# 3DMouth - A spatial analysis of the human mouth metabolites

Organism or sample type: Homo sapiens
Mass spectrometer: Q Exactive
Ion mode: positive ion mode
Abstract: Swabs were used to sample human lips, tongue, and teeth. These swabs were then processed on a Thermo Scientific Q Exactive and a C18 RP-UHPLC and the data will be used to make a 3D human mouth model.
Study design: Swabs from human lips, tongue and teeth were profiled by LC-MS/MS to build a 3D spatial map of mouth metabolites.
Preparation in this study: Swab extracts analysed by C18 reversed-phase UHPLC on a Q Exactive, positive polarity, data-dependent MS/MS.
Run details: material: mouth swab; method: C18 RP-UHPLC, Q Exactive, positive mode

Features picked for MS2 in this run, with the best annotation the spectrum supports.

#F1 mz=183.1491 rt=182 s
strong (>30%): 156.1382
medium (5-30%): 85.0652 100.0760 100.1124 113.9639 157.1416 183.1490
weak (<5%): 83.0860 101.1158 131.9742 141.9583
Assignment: C10H19N2O+; most likely C10H18N2O as [M+H]+. No structure assigned.
Fragment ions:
85.0652: C5H9O+
100.0760: C5H10NO+
100.1124: C6H14N+
156.1382: C9H18NO+
183.1490: precursor

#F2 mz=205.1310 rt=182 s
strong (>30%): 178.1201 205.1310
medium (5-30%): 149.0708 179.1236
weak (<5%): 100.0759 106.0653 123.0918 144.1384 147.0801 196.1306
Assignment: Ion formula C10H18N2NaO+; adduct and structure open.
Fragment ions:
123.0918: C7H11N2+
178.1201: C9H17NNaO+
205.1310: precursor

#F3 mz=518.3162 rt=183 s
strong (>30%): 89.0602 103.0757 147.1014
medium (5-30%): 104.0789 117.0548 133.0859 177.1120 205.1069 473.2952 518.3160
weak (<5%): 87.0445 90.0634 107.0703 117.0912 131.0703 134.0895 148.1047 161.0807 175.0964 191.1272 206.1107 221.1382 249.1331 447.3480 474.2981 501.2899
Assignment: C22H48NO12+; most likely C22H44O12 as [M+NH4]+. No structure assigned.
Fragment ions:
87.0445: C4H7O2+
89.0602: C4H9O2+
103.0757: C5H11O2+
117.0548: C5H9O3+
147.1014: C7H15O3+
177.1120: C8H17O4+
205.1069: C9H17O5+
473.2952: C21H45O11+
518.3160: precursor
Candidates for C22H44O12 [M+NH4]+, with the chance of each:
COCCOCCOCCOCCOCCOCCOCCOCCOCCOCCC(=O)O: 0.22
COCCOCCOCCOCCOCCOCCOCCOCCOCCOCCOC=O (in silico): 0.12
COCCOCCOCCOCCOCCOCCOCCOCCOCCOCC(=O)OC: 0.05
not listed: 0.61

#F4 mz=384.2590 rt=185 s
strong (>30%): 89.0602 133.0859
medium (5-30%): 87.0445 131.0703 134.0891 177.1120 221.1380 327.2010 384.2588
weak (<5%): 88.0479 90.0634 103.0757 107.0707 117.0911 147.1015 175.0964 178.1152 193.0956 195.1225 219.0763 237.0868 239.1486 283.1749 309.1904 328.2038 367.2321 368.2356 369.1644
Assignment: C17H38NO8+; most likely C17H34O8 as [M+NH4]+. No structure assigned. Class: Organooxygen compounds.
Fragment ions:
87.0445: C4H7O2+
89.0602: C4H9O2+
103.0757: C5H11O2+
131.0703: C6H11O3+
175.0964: C8H15O4+
177.1120: C8H17O4+
221.1380: C10H21O5+
327.2010: C14H31O8+
367.2321: C17H35O8+
384.2588: precursor
Candidates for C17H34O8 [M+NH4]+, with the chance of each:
C=C(C)OCCOCCOCCOCCOCCOCCOCCO: 0.20
CC1(C)OCCOCCOCCOCCOCCOCCOCCO1 (in silico): 0.15
not listed: 0.65

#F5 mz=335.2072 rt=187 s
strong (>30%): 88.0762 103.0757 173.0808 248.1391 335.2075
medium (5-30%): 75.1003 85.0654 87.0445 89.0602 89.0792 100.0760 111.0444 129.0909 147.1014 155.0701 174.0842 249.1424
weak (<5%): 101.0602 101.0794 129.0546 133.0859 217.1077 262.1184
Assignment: C17H27N4O3+; most likely C17H26N4O3 as [M+H]+. No structure assigned. Class: Benzene and substituted derivatives.
Fragment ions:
85.0654: C5H9O+
87.0445: C4H7O2+
88.0762: C4H10NO+
100.0760: C5H10NO+
103.0757: C5H11O2+
111.0444: C6H7O2+
129.0909: C7H13O2+
147.1014: C7H15O3+
248.1391: C13H18N3O2+
335.2075: precursor

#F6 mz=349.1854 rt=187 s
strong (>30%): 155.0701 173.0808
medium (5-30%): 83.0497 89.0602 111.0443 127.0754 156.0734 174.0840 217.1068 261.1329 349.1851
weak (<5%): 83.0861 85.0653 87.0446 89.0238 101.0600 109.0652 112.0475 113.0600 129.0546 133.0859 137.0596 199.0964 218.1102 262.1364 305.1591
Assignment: C16H29O8+; most likely C16H28O8 as [M+H]+. No structure assigned.
Fragment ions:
83.0497: C5H7O+
89.0602: C4H9O2+
101.0600: C5H9O2+
111.0443: C6H7O2+
127.0754: C7H11O2+
129.0546: C6H9O3+
217.1068: C10H17O5+
261.1329: C12H21O6+
349.1851: precursor

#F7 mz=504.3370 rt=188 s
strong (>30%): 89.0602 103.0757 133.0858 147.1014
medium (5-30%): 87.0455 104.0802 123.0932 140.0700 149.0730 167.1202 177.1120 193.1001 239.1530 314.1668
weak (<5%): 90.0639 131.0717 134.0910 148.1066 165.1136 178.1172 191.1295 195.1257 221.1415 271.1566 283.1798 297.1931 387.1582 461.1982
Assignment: Ion formula C22H50NO11+; adduct and structure open. Class: Organooxygen compounds.
Fragment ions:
87.0455: C4H7O2+
89.0602: C4H9O2+
103.0757: C5H11O2+
147.1014: C7H15O3+
177.1120: C8H17O4+
193.1001: C15H13+

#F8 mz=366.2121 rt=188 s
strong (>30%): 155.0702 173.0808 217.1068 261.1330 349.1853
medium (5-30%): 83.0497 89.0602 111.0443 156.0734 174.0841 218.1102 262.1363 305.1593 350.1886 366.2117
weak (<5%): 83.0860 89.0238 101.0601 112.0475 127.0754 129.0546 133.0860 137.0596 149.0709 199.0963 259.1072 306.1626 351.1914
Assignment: C16H32NO8+; most likely C16H28O8 as [M+NH4]+. No structure assigned.
Fragment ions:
83.0497: C5H7O+
89.0602: C4H9O2+
111.0443: C6H7O2+
217.1068: C10H17O5+
261.1330: C12H21O6+
305.1593: C14H25O7+
349.1853: C16H29O8+
366.2117: precursor

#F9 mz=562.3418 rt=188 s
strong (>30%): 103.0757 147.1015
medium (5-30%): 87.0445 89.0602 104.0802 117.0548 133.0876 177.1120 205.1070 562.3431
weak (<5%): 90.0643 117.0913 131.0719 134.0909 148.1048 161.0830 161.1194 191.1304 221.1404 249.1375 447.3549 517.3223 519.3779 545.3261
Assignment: C24H52NO13+; most likely C24H48O13 as [M+NH4]+. No structure assigned. Class: Carboxylic acids and derivatives.
Fragment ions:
87.0445: C4H7O2+
89.0602: C4H9O2+
103.0757: C5H11O2+
117.0548: C5H9O3+
117.0913: C6H13O2+
147.1015: C7H15O3+
177.1120: C8H17O4+
205.1070: C9H17O5+
562.3431: precursor
Candidates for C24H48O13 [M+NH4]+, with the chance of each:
COCCOCCOCCOCCOCCOCCOCCOCCOCCOCCOCCC(=O)O: 0.16
COCCOCCOCCOCCOCCOCCOCCOCCOCCOCCOCC(=O)OC: 0.15
COCCOCCOCCOCCOCCOCCOCCOCCOCCOCCOCCOC=O (in silico): 0.13
not listed: 0.56

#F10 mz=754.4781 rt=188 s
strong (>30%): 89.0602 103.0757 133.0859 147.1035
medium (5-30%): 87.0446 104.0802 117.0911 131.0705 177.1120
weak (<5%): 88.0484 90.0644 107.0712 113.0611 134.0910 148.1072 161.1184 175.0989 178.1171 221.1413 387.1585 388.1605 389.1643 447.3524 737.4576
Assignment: Ion formula C33H72NO17+; adduct and structure open. Class: Organooxygen compounds.
Fragment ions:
87.0446: C4H7O2+
89.0602: C4H9O2+
103.0757: C5H11O2+
117.0911: C6H13O2+
131.0705: C6H11O3+
177.1120: C8H17O4+

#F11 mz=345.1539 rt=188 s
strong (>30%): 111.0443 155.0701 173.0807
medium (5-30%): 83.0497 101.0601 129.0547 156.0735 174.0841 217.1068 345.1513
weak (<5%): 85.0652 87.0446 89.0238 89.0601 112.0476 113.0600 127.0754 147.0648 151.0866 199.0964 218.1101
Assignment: Ion formula C16H25O8+; adduct and structure open.
Fragment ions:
83.0497: C5H7O+
101.0601: C5H9O2+
111.0443: C6H7O2+
129.0547: C6H9O3+
217.1068: C10H17O5+
345.1513: precursor

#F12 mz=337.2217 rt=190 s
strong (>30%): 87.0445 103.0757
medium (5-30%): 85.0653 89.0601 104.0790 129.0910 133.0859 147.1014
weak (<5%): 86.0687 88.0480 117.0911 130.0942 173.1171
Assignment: C16H33O7+; most likely C16H32O7 as [M+H]+. No structure assigned. Class: Organooxygen compounds.
Fragment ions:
85.0653: C5H9O+
87.0445: C4H7O2+
89.0601: C4H9O2+
103.0757: C5H11O2+
129.0910: C7H13O2+
147.1014: C7H15O3+
Candidates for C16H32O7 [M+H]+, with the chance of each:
C=CCOCCOCCOCCOCCOCCOCCOC: 0.45
not listed: 0.55

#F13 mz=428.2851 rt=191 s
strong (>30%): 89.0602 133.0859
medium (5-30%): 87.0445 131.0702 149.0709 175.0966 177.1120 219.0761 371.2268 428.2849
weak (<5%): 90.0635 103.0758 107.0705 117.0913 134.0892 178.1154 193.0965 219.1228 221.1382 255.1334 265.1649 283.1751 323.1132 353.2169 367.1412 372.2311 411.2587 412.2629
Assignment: C19H42NO9+; most likely C19H38O9 as [M+NH4]+. No structure assigned.
Fragment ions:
87.0445: C4H7O2+
89.0602: C4H9O2+
131.0702: C6H11O3+
175.0966: C8H15O4+
177.1120: C8H17O4+
371.2268: C16H35O9+
428.2849: precursor

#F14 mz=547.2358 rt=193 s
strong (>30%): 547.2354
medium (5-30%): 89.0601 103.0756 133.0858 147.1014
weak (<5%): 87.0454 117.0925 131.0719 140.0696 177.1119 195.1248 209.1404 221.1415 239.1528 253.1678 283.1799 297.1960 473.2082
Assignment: C23H40NaO13+; most likely C23H40O13 as [M+Na]+. No structure assigned. Class: Glycerolipids. Another ion of the same compound would help confirm this.
Fragment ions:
87.0454: C4H7O2+
89.0601: C4H9O2+
103.0756: C5H11O2+
131.0719: C6H11O3+
147.1014: C7H15O3+
177.1119: C8H17O4+
547.2354: precursor

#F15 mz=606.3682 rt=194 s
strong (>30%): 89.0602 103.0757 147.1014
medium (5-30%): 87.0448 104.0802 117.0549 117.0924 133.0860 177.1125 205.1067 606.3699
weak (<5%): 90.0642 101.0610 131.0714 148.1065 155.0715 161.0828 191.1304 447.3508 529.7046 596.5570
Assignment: C26H56NO14+; most likely C26H52O14 as [M+NH4]+. No structure assigned. Class: Carboxylic acids and derivatives.
Fragment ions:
87.0448: C4H7O2+
89.0602: C4H9O2+
103.0757: C5H11O2+
117.0549: C5H9O3+
117.0924: C6H13O2+
147.1014: C7H15O3+
177.1125: C8H17O4+
205.1067: C9H17O5+
606.3699: precursor
Candidates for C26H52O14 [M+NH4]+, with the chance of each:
COCCOCCOCCOCCOCCOCCOCCOCCOCCOCCOCCOCCC(=O)O: 0.30
COCCOCCOCCOCCOCCOCCOCCOCCOCCOCCOCCOCC(=O)OC: 0.22
not listed: 0.48

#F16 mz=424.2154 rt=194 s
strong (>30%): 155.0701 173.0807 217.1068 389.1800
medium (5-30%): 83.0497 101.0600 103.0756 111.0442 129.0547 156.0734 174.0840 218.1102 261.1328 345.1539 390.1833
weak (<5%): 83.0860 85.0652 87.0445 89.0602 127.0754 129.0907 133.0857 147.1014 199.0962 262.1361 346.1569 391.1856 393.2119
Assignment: C18H34NO10+; most likely C18H30O10 as [M+NH4]+. No structure assigned. Class: Carboxylic acids and derivatives.
Fragment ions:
83.0497: C5H7O+
89.0602: C4H9O2+
101.0600: C5H9O2+
103.0756: C5H11O2+
111.0442: C6H7O2+
129.0547: C6H9O3+
199.0962: C10H15O4+
217.1068: C10H17O5+
261.1328: C12H21O6+
345.1539: C16H25O8+
389.1800: C18H29O9+
Candidates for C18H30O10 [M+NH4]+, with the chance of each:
O=C(O)CCCCC(=O)OCCOCCOCCOC(=O)CCCCC(=O)O: 0.30
O=C(CCCCC(=O)OCCOC(=O)CCCCC(=O)OCCO)OCCO: 0.05
O=C(O)CCCCC(=O)OCCOCCOC(=O)CCCCC(=O)OCCO (in silico): 0.03
not listed: 0.62

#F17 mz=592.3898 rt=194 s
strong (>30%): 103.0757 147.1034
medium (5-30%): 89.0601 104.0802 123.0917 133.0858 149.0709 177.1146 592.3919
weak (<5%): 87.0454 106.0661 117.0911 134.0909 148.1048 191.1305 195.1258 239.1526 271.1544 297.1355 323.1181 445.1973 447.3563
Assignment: Ion formula C26H58NO13+; adduct and structure open. Class: Organooxygen compounds.
Fragment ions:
89.0601: C4H9O2+
103.0757: C5H11O2+
592.3919: precursor

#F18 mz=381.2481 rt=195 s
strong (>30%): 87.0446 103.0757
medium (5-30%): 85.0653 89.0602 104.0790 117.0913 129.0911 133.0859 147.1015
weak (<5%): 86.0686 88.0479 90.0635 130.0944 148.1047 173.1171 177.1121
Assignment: C18H37O8+; most likely C18H36O8 as [M+H]+. No structure assigned. Class: Organooxygen compounds.
Fragment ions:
85.0653: C5H9O+
87.0446: C4H7O2+
89.0602: C4H9O2+
103.0757: C5H11O2+
117.0913: C6H13O2+
129.0911: C7H13O2+
147.1015: C7H15O3+
Candidates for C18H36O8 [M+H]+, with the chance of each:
C=CCOCCOCCOCCOCCOCCOCCOCCOC: 0.43
C=C(C)OCCOCCOCCOCCOCCOCCOCCOC (in silico): 0.03
not listed: 0.54

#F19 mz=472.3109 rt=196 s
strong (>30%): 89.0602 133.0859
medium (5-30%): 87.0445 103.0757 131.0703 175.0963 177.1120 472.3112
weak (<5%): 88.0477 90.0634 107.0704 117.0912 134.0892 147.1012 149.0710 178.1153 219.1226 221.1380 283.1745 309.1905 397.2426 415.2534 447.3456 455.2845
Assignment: C21H46NO10+; most likely C21H42O10 as [M+NH4]+. No structure assigned.
Fragment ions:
87.0445: C4H7O2+
89.0602: C4H9O2+
103.0757: C5H11O2+
131.0703: C6H11O3+
175.0963: C8H15O4+
177.1120: C8H17O4+
455.2845: C21H43O10+
472.3112: precursor
Candidates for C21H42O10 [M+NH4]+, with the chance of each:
C=C(C)OCCOCCOCCOCCOCCOCCOCCOCCOCCO (in silico): 0.08
CC1(C)OCCOCCOCCOCCOCCOCCOCCOCCOCCO1 (in silico): 0.04
not listed: 0.88

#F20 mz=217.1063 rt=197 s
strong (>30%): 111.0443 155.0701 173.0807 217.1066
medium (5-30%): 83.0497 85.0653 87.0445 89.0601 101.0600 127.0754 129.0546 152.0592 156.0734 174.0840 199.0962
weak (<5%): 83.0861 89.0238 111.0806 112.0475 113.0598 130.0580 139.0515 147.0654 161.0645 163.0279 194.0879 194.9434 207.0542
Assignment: Ion formula C10H17O5+; adduct and structure open. Possibly formed in the source.
Fragment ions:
83.0497: C5H7O+
85.0653: C5H9O+
87.0445: C4H7O2+
89.0601: C4H9O2+
101.0600: C5H9O2+
111.0443: C6H7O2+
127.0754: C7H11O2+
129.0546: C6H9O3+
199.0962: C10H15O4+
217.1066: precursor
